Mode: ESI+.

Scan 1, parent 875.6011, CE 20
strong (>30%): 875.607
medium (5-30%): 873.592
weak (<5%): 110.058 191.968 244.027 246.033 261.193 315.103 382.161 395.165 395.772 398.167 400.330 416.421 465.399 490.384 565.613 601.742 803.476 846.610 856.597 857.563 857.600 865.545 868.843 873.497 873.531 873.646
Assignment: Unknown. Observed at 7.6 min.

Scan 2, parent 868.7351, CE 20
strong (>30%): 573.487 [C37H65O4+] 574.493 [C37H66O4+•] 595.470 [C39H63O4+] 868.740 [C55H98NO6+ (precursor)]
medium (5-30%): 189.172 261.215 261.225 262.221 317.244 337.228 533.266 571.475 [C37H63O4+] 572.471 [C36H62NO4+] 575.472 575.496 593.268 595.509 [C40H67O3+] 596.480 [C39H64O4+•] 596.512 597.470 597.502 599.512 851.731 [C55H97NO5+•] 852.696
weak (<5%): 109.102 [C8H13+] 121.104 135.122 598.490
Assignment: triacylglycerol; TG 52:6; C55H94O6; [M+NH4]+. Observed at 7.6 min.

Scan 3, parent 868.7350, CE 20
strong (>30%): 573.485 [C37H65O4+] 574.490 595.471 [C39H63O4+] 868.733 [C55H98NO6+ (precursor)]
medium (5-30%): 121.102 261.221 [C18H29O+] 317.244 575.498 596.474 597.482 851.711 [C55H95O6+] 852.711 [C54H94NO6+]
weak (<5%): 107.089 109.100 133.101 135.119 145.102 149.135 159.117 161.134 173.132 175.148 241.199 243.211 259.211 313.279 571.476 576.501
Assignment: Lipid: TG 52:6 (C55H94O6, [M+NH4]+). Observed at 7.6 min.

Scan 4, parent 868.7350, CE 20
strong (>30%): 573.484 [C37H65O4+] 574.488 595.471 [C39H63O4+] 868.733 [C55H98NO6+ (precursor)]
medium (5-30%): 121.102 135.118 243.209 [C18H27+] 261.222 [C18H29O+] 313.273 [C19H37O3+] 317.247 [C21H33O2+] 575.495 [C36H65NO4+•] 596.475 597.480 851.711 [C55H95O6+] 852.713 [C54H94NO6+]
weak (<5%): 107.087 109.102 [C8H13+] 119.088 145.104 149.132 [C11H17+] 159.119 161.132 [C12H17+] 239.237 262.224 333.238 571.473 576.496 833.701
Assignment: Level 3: TG 52:6 | C55H94O6 | [M+NH4]+. Observed at 7.7 min.

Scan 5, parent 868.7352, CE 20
strong (>30%): 573.485 [C37H65O4+] 574.490 595.469 [C39H63O4+]
medium (5-30%): 109.101 [C8H13+] 121.101 149.131 239.235 261.222 [C18H29O+] 317.248 [C21H33O2+] 575.499 596.473 597.478 851.710 [C55H95O6+] 852.716 868.730 [C55H98NO6+ (precursor)]
weak (<5%): 107.086 133.101 135.112 135.120 147.119 159.118 161.134 173.135 243.209 262.224 313.271 571.466 852.682
Assignment: Level 3: TG 52:6 | C55H94O6 | [M+NH4]+. Observed at 7.7 min.

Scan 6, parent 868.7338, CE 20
strong (>30%): 573.484 [C37H65O4+] 574.490 595.468
medium (5-30%): 121.100 135.119 159.113 261.222 [C18H29O+] 317.245 [C21H33O2+] 575.495 596.465 [C38H62NO4+] 597.472 851.704 852.697 852.725 868.739 [C55H98NO6+ (precursor)]
weak (<5%): 109.100 133.100 134.107 145.100 147.117 [C11H15+] 149.135 161.133 210.137 259.207 262.225 539.439 576.504 853.705
Assignment: Composition C55H98NO6+; not identified further. Class: Glycerolipids. Confidence 1.00. Observed at 7.7 min.

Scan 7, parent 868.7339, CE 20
strong (>30%): 573.487 [C37H65O4+] 574.492 595.470 [C39H63O4+]
medium (5-30%): 123.122 135.116 [C10H15+] 148.117 243.213 261.221 [C18H29O+] 503.411 [C32H55O4+] 575.473 575.496 596.478 [C39H64O4+•] 597.487 [C39H65O4+] 606.305 851.705 852.680 852.721 [C55H96O6+•] 868.744 [C55H98NO6+ (precursor)]
weak (<5%): 121.105 133.102 [C10H13+] 161.136 162.139 163.158 262.219 337.247 571.473 593.272 596.439
Assignment: [M+NH4]+ of TG 52:6, C55H94O6 (rule-based lipid annotation). Observed at 7.7 min.

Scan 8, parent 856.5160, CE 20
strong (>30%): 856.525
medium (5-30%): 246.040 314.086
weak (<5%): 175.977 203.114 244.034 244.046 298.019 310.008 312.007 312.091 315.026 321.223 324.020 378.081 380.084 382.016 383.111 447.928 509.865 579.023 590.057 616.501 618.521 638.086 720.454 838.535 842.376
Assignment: No confident match or formula. Observed at 7.9 min.

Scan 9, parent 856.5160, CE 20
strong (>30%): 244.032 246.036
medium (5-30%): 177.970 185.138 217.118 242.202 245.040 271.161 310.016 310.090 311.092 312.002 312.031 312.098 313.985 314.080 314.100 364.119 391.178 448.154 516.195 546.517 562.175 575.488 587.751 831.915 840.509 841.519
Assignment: No confident match or formula. Observed at 7.9 min.

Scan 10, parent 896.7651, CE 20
strong (>30%): 599.500 [C39H67O4+] 600.502
medium (5-30%): 600.525 601.504 879.743 [C57H99O6+] 880.745 896.764 [C57H102NO6+ (precursor)]
weak (<5%): 109.103 121.095 123.121 133.105 263.242 597.472 597.501 598.496 601.446 601.530 603.519 617.515
Assignment: Composition C57H102NO6+; not identified further. Class: Glycerolipids. Confidence 1.00. Observed at 7.9 min.

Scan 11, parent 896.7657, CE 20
strong (>30%): 599.499 600.505
medium (5-30%): 597.483 598.497 601.511 602.514 879.738 [C57H99O6+] 880.750 [C57H100O6+•] 896.768 [C57H102NO6+ (precursor)]
weak (<5%): 107.082 107.088 109.103 121.104 123.118 135.118 147.116 149.128 161.132 175.149 261.223 263.233 263.245 337.275 458.419 602.541 881.746
Assignment: [M+NH4]+ of TG 54:6, C57H98O6 (rule-based lipid annotation). Observed at 8.0 min.

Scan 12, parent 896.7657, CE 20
strong (>30%): 597.488 [C39H65O4+] 599.500 [C39H67O4+] 600.504 601.513 896.767 [C57H102NO6+ (precursor)]
medium (5-30%): 135.118 [C10H15+] 261.221 [C18H29O+] 263.237 [C18H31O+] 598.485 [C38H64NO4+] 602.523 [C39H70O4+•] 879.739 [C57H99O6+] 880.725
weak (<5%): 109.104 121.104 123.117 133.091 137.137 147.118 149.133 163.152 243.208 245.229 265.252 319.270 603.535 861.725 880.763 881.743
Assignment: Level 3: TG 54:6 | C57H98O6 | [M+NH4]+. Observed at 8.0 min.

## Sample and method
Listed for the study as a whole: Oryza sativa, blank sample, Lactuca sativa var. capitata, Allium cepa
Mass spectrometer: Waters Xevo G2 Q-Tof
Sample: growth med: soil (promix and vermiculite); organism: Ricinus communis; tissue: leaf, stem
Data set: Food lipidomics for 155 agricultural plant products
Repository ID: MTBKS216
